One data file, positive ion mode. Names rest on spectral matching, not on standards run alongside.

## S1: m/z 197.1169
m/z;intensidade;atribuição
197.117;91;C11H17O3+ (precursor)
179.106;100;C11H15O2+ (loss of H2O)
179.074;3;
161.096;29;C11H13O+ (loss of 2 H2O)
151.111;9;C10H15O+ (loss of CH2O2)
151.075;5;C9H11O2+ (loss of C2H6O)
137.096;12;C9H13O+ (loss of C2H4O2)
137.060;12;C8H9O2+ (loss of C3H8O)
135.117;51;C10H15+ (loss of CH2O3)
133.101;37;
123.117;3;C9H15+ (loss of C2H2O3)
123.080;7;C8H11O+ (loss of C3H6O2)
123.044;3;C7H7O2+ (loss of C4H10O)
121.065;6;C8H9O+ (loss of C3H8O2)
119.085;13;C9H11+ (loss of C2H6O3)
113.059;4;C6H9O2+ (loss of C5H8O)
109.101;8;C8H13+ (loss of C3H4O3)
109.065;9;C7H9O+ (loss of C4H8O2)
107.085;36;C8H11+ (loss of C3H6O3)
105.070;9;C8H9+ (loss of C3H8O3)
97.065;4;
95.085;5;C7H11+
95.049;7;C6H7O+
93.070;13;C7H9+
91.054;6;C7H7+
83.049;3;C5H7O+
81.070;5;C6H9+
79.054;3;C6H7+
Which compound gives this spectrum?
[M+H]+ of Loliolide (C11H16O3); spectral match. CC1(C)CC(O)CC2(C)OC(=O)C=C12 A positional isomer or stereoisomer could give the same spectrum. RT 4.8 min.

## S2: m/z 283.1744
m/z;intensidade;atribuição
266.102;3;
265.155;3;
265.118;4;
239.150;2;
177.112;9;C8H17O4+ (*CCOCCOCCOCCO)
133.086;48;
89.060;100;C4H9O2+ (*CCOCCO)
87.044;2;C4H7O2+
Which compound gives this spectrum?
[M+H]+ of Hexaethylene glycol (C12H26O7); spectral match. OCCOCCOCCOCCOCCOCCO Isomers are not excluded. RT 2.9 min.

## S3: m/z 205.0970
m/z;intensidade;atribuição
205.098;18;C11H13N2O2+ (precursor)
188.070;100;C11H10NO2+ (loss of NH3)
170.060;4;C11H8NO+ (loss of H2O + NH3)
159.092;9;C10H11N2+ (loss of CH2O2)
146.060;75;C9H8NO+ (loss of C2H5NO)
144.081;12;C10H10N+ (loss of CH3NO2)
132.081;4;C9H10N+ (loss of C2H3NO2)
118.065;9;C8H8N+ (loss of C3H5NO2)
Which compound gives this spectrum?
Level 2: Tryptophan | C11H12N2O2 | [M+H]+ | NC(Cc1c[nH]c2ccccc12)C(=O)O The isomer O=C(O)CNCc1c[nH]c2ccccc12 fits about as well. RT 2.6 min.

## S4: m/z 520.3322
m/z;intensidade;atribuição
503.306;10;C22H47O12+ (loss of NH3)
447.348;4;
283.176;2;
221.139;4;C10H21O5+ (*CCOCCOCCOCCOCCO)
177.112;21;C8H17O4+ (*CCOCCOCCOCCO)
175.097;2;C8H15O4+
147.081;2;
133.086;75;
131.070;4;C6H11O3+
109.065;2;
95.049;2;
89.060;100;C4H9O2+ (*CCOCCO)
87.044;9;C4H7O2+
Annotation?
C22H46O12, seen as [M+NH4]+. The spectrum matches undecaethylene glycol, OCCOCCOCCOCCOCCOCCOCCOCCOCCOCCOCCO (MSI level 2). RT 4.2 min.

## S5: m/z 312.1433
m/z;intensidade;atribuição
312.145;100;C15H22NO6+ (precursor)
295.125;12;
294.170;23;
294.134;34;C15H20NO5+ (loss of H2O)
294.097;28;
276.159;9;
276.123;12;C15H18NO4+ (loss of 2 H2O)
276.087;11;
266.138;69;C14H20NO4+ (loss of CH2O2)
266.103;10;
250.180;11;
248.128;32;C14H18NO3+ (loss of CH2O2 + H2O)
248.092;13;
232.096;8;
230.117;8;C14H16NO2+ (loss of CH6O4)
220.132;14;
220.096;10;
203.106;14;C13H15O2+
202.122;13;C13H16NO+
198.076;12;C9H12NO4+
193.122;13;C12H17O2+
175.111;10;C12H15O+
161.096;20;C11H13O+
152.070;15;C8H10NO2+
133.101;10;
126.055;9;C6H8NO2+
95.085;12;C7H11+
80.049;9;C5H6N+
Annotation?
Level 3: C15H21NO6 | [M+H]+ | 3-Pyrrolidineacetic acid, 2-carboxy-4-[(1Z,3E,5R)-5-carboxy-1-methyl-1,3-hexadien-1-yl]-, (2S,3S,4S)- or isomer | C(=O)(O)C1NCC(C(C)=CC=CC(C)C(=O)O)C1CC(=O)O. RT 3.2 min.

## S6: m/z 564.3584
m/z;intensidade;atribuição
547.333;7;C24H51O13+ (loss of NH3)
447.347;3;
221.138;4;C10H21O5+ (*CCOCCOCCOCCOCCO)
177.112;23;C8H17O4+ (*CCOCCOCCOCCO)
133.086;70;
131.070;3;C6H11O3+
89.060;100;C4H9O2+ (*CCOCCO)
87.044;10;C4H7O2+
Annotation?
dodecaethylene glycol, C24H50O13, [M+NH4]+, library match (level 2). SMILES OCCOCCOCCOCCOCCOCCOCCOCCOCCOCCOCCOCCO. RT 4.4 min.

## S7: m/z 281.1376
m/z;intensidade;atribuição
281.137;100;C15H21O5+ (precursor)
263.163;31;
263.127;88;C15H19O4+ (loss of H2O)
245.154;30;
245.116;46;C15H17O3+ (loss of 2 H2O)
235.132;57;C14H19O3+ (loss of CH2O2)
221.116;52;
217.122;67;C14H17O2+ (loss of CH2O2 + H2O)
203.106;57;
189.127;36;C13H17O+ (loss of C2H4O4)
189.091;37;C12H13O2+ (loss of C3H8O3)
177.091;29;
175.111;64;C12H15O+
161.096;51;C11H13O+
157.101;32;C12H13+
151.075;26;
147.117;36;C11H15+
147.080;34;C10H11O+
145.101;27;
135.080;26;
133.101;38;
131.085;37;C10H11+
123.080;28;C8H11O+
119.085;39;C9H11+
109.101;25;
109.065;34;C7H9O+
107.085;38;C8H11+
105.070;32;C8H9+
Best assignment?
C15H20O5, [M+H]+: O=C1C(=O)C(O)C(C)C2C3OC(=O)C(C)C3CCC12C or an isomer (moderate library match). RT 5.9 min.

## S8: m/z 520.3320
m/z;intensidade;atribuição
503.307;10;C22H47O12+ (loss of NH3)
447.348;2;
221.137;2;C10H21O5+ (*CCOCCOCCOCCOCCO)
177.112;18;C8H17O4+ (*CCOCCOCCOCCO)
175.097;2;C8H15O4+
145.086;2;
133.086;64;
131.070;4;C6H11O3+
89.060;100;C4H9O2+ (*CCOCCO)
87.044;10;C4H7O2+
What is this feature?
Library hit: undecaethylene glycol; C22H46O12; [M+NH4]+; C(COCCOCCOCCOCCOCCOCCO)OCCOCCOCCOCCO. Stereochemistry is not determined. RT 4.0 min.
